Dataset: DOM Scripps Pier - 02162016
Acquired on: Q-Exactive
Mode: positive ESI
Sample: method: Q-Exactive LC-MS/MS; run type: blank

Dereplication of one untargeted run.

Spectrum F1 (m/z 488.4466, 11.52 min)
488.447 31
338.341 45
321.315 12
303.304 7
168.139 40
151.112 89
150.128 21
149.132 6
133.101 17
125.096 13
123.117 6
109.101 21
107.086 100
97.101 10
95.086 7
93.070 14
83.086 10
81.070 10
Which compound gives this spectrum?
The ion is C32H58NO2+.
Annotated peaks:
  81.070 = C6H9+
  83.086 = C6H11+
  93.070 = C7H9+
  95.086 = C7H11+
  97.101 = C7H13+
  107.086 = C8H11+
  109.101 = C8H13+
  123.117 = C9H15+
  125.096 = C8H13O+
  133.101 = C10H13+
  149.132 = C11H17+
  150.128 = C10H16N+
  151.112 = C10H15O+
  168.139 = C10H18NO+
  303.304 = C22H39+
  321.315 = C22H41O+
  338.341 = C22H44NO+
  488.447 = precursor

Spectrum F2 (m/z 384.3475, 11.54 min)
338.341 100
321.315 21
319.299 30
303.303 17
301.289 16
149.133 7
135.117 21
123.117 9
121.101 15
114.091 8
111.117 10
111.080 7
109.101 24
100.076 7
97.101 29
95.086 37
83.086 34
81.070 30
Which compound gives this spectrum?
Ion C23H46NO3+, likely [M+H]+ of C23H45NO3; structure open.
Annotated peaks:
  81.070 = C6H9+
  83.086 = C6H11+
  95.086 = C7H11+
  97.101 = C7H13+
  100.076 = C5H10NO+
  109.101 = C8H13+
  111.080 = C7H11O+
  111.117 = C8H15+
  114.091 = C6H12NO+
  121.101 = C9H13+
  123.117 = C9H15+
  135.117 = C10H15+
  149.133 = C11H17+
  301.289 = C22H37+ (CH9NO3 lost)
  319.299 = C22H39O+ (CH7NO2 lost)
  321.315 = C22H41O+ (CH5NO2 lost)
  338.341 = C22H44NO+ (CH2O2 lost)

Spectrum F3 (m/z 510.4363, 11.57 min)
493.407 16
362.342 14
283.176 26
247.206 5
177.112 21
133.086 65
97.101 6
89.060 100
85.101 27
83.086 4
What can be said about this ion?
Ion C27H60NO7+, likely [M+NH4]+ of C27H56O7; structure open. Likely class: Organooxygen compounds.
Annotated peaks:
  83.086 = C6H11+
  85.101 = C6H13+
  97.101 = C7H13+
  247.206 = C17H27O+
  283.176 = C12H27O7+
  362.342 = C24H44NO+
Candidates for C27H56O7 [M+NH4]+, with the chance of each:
  CCCCCCCCCCCCCCCOCCOCCOCCOCCOCCOCCO (0.50)
  other (0.50)

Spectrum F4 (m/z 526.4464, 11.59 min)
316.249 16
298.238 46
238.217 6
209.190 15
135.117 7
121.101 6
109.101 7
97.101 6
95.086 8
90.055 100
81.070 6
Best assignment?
Ion C31H60NO5+, likely [M+H]+ of C31H59NO5; structure open. Likely class: Carboxylic acids and derivatives.
Annotated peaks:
  81.070 = C6H9+
  90.055 = C3H8NO2+
  95.086 = C7H11+
  97.101 = C7H13+
  109.101 = C8H13+
  121.101 = C9H13+
  135.117 = C10H15+
  209.190 = C14H25O+
  238.217 = C15H28NO+
  298.238 = C17H32NO3+
  316.249 = C17H34NO4+

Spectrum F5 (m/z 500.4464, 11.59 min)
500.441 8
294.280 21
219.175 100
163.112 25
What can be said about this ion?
Best ion formula, uncertain: C33H58NO2+.
Annotated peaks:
  163.112 = C11H15O+
  219.175 = C15H23O+
  294.280 = C19H36NO+

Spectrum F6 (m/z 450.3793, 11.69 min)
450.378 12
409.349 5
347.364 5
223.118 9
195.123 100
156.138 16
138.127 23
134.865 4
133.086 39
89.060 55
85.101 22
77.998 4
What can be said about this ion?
The ion is C24H52NO6+.
Annotated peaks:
  85.101 = C6H13+
  156.138 = C9H18NO+
  195.123 = C8H19O5+
  223.118 = C9H19O6+
  450.378 = precursor

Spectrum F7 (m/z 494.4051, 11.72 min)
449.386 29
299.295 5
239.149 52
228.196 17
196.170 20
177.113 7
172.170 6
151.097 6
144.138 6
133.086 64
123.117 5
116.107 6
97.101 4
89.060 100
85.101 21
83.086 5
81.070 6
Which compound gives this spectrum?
The ion is C26H56NO7+.
Annotated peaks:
  81.070 = C6H9+
  83.086 = C6H11+
  85.101 = C6H13+
  97.101 = C7H13+
  123.117 = C9H15+
  151.097 = C6H15O4+
  172.170 = C10H22NO+
  196.170 = C12H22NO+
  228.196 = C13H26NO2+
  239.149 = C10H23O6+
  299.295 = C19H39O2+
  449.386 = C25H53O6+ (CH3NO lost)

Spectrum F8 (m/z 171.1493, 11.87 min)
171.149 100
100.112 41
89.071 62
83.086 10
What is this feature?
Ion C9H19N2O+, likely [M+H]+ of C9H18N2O; structure open.
Annotated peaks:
  83.086 = C6H11+ (C3H8N2O lost)
  89.071 = C3H9N2O+ (C6H10 lost)
  100.112 = C6H14N+ (C3H5NO lost)
  171.149 = precursor
Candidates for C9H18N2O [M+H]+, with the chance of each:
  1-Cyclohexyl-3-ethylurea, CCNC(=O)NC1CCCCC1 (0.24)
  2-amino-N-cyclohexylpropanamide, CC(N)C(=O)NC1CCCCC1 (0.07)
  other (0.69)

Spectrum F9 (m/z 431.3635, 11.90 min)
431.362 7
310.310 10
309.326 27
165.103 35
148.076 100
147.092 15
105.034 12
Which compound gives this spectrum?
Ion C27H47N2O2+, likely [M+H]+ of C27H46N2O2; structure open. Likely class: Benzene and substituted derivatives.
Annotated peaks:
  105.034 = C7H5O+
  147.092 = C9H11N2+
  148.076 = C9H10NO+
  165.103 = C9H13N2O+
  309.326 = C20H41N2+
  310.310 = C20H40NO+
  431.362 = precursor

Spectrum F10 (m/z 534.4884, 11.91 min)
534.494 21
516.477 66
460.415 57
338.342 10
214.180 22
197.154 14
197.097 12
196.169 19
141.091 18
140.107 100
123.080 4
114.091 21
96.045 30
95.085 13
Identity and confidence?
The ion is C34H64NO3+.
Annotated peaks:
  95.085 = C7H11+
  96.045 = C5H6NO+
  114.091 = C6H12NO+
  123.080 = C8H11O+
  140.107 = C8H14NO+
  141.091 = C8H13O2+
  196.169 = C12H22NO+
  197.154 = C12H21O2+
  214.180 = C12H24NO2+
  338.342 = C22H44NO+
  460.415 = C30H54NO2+ (C4H10O lost)
  516.477 = C34H62NO2+ (H2O lost)
  534.494 = precursor

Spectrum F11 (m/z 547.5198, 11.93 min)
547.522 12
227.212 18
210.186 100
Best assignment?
Level 4: C35H66N2O2 | [M+H]+.
Annotated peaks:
  210.186 = C13H24NO+
  227.212 = C13H27N2O+
  547.522 = precursor

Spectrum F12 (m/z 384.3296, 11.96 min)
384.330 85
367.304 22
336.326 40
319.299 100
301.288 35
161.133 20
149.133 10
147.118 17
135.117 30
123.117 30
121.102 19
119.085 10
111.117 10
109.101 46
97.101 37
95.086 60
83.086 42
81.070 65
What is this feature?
Ion C23H46NOS+, likely [M+H]+ of C23H45NOS; structure open.
Annotated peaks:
  81.070 = C6H9+
  83.086 = C6H11+
  95.086 = C7H11+
  97.101 = C7H13+
  109.101 = C8H13+
  111.117 = C8H15+
  119.085 = C9H11+
  121.102 = C9H13+
  123.117 = C9H15+
  135.117 = C10H15+
  147.118 = C11H15+
  149.133 = C11H17+
  161.133 = C12H17+
  301.288 = C22H37+ (CH9NOS lost)
  319.299 = C22H39O+ (CH7NS lost)
  336.326 = C22H42NO+ (CH4S lost)
  367.304 = C23H43OS+ (NH3 lost)
  384.330 = precursor

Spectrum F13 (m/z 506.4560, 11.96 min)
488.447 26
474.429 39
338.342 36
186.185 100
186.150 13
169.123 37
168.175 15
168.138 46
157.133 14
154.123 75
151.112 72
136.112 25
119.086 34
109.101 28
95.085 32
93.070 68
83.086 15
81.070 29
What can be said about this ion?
Ion C32H60NO3+, likely [M+H]+ of C32H59NO3; structure open.
Annotated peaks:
  81.070 = C6H9+
  83.086 = C6H11+
  93.070 = C7H9+
  95.085 = C7H11+
  109.101 = C8H13+
  119.086 = C9H11+
  136.112 = C9H14N+
  151.112 = C10H15O+
  154.123 = C9H16NO+
  168.138 = C10H18NO+
  168.175 = C11H22N+
  169.123 = C10H17O2+
  186.150 = C10H20NO2+
  186.185 = C11H24NO+
  338.342 = C22H44NO+
  474.429 = C31H56NO2+ (CH4O lost)
  488.447 = C32H58NO2+ (H2O lost)
